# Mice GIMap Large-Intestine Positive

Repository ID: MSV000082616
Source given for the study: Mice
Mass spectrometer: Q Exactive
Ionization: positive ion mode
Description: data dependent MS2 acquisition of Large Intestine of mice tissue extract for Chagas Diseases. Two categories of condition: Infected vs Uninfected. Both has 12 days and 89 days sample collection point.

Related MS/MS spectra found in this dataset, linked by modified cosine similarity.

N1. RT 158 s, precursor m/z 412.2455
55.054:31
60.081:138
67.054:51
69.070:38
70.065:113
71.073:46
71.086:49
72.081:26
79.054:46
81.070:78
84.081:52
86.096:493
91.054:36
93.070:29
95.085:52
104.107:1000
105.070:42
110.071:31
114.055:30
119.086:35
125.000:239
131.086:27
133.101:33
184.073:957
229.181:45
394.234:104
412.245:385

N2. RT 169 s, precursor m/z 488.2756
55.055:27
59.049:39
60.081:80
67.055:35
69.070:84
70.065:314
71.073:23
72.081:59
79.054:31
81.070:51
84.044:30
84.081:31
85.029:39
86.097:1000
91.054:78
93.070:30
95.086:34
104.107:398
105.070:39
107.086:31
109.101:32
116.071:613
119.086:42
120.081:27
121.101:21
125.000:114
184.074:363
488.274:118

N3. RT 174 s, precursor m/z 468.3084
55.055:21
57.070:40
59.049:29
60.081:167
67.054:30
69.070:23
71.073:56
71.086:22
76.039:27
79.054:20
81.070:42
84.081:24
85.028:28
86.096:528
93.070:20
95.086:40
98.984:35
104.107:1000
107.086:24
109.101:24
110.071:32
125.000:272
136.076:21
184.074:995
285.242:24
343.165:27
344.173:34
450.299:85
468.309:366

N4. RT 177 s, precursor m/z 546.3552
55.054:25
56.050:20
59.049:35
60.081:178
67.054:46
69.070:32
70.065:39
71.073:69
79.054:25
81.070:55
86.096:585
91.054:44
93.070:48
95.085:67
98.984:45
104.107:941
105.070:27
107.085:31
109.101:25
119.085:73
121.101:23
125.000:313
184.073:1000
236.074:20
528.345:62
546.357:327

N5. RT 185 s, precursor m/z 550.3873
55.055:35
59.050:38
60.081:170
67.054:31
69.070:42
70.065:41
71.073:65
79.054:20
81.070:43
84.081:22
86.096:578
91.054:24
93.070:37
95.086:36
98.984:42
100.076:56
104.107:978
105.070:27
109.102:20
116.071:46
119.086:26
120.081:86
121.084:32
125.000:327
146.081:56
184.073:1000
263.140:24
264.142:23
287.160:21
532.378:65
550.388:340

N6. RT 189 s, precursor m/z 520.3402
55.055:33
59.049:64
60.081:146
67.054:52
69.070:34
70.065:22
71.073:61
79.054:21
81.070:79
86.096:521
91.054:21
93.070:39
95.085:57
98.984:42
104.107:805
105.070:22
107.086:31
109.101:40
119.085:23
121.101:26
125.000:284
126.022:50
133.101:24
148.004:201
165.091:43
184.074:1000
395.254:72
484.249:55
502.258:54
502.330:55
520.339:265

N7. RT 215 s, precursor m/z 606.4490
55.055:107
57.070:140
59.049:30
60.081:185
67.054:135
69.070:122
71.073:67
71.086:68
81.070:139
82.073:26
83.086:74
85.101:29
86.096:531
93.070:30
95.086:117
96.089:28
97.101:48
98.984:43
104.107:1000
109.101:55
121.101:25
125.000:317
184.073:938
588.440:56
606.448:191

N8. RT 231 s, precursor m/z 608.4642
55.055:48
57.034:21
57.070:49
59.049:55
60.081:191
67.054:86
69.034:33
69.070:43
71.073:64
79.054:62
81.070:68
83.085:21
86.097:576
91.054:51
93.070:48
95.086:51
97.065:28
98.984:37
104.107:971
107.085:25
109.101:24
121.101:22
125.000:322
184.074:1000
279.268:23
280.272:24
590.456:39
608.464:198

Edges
N5 - N4: 4.032 (+H4)
N8 - N4: 62.109 (+C4H14)
N4 - N3: 78.047 (+C6H6)
N4 - N6: 26.015 (+C2H2)
N4 - N2: 58.080 (+C4H10)
N8 - N7: 2.015 (+H2)
N3 - N1: 56.063 (+C4H8)

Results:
N4: Fragments: 184.073 C5H15NO4P+, 104.107 C5H14NO+, 86.096 C5H12N+. Fragments are those of a lysophosphatidylcholine. Mass fits LPC 20:3, C28H52NO7P, as [M+H]+.
N5: Fragment formulas: 184.073 C5H15NO4P+, 125.000 C2H6O4P+, 104.107 C5H14NO+, 86.096 C5H12N+. [M+H]+ of LPC 20:1, C28H56NO7P (rule-based lipid annotation).
N8: Assigned ions: 184.074 C5H15NO4P+, 125.000 C2H6O4P+, 104.107 C5H14NO+, 86.097 C5H12N+. Lipid: LPC 24:0 (C32H66NO7P, [M+H]+).
N3: [M+H]+ of LPC 14:0, C22H46NO7P (rule-based lipid annotation).
N6: Level 3: LPC 18:2 | C26H50NO7P | [M+H]+.
N2: LPC 16:4, C24H42NO7P, [M+H]+; lysophosphatidylcholine by its class-specific fragments.
N7: Fragments are those of a lysophosphatidylcholine. Mass fits LPC 24:1, C32H64NO7P, as [M+H]+. The chain is known only by its carbons and double bonds.
N1: Fragments: 184.073 C5H15NO4P+, 104.107 C5H14NO+, 86.096 C5H12N+. Fragments are those of a lysophosphatidylcholine. Mass fits LPC 10:0, C18H38NO7P, as [M+H]+.
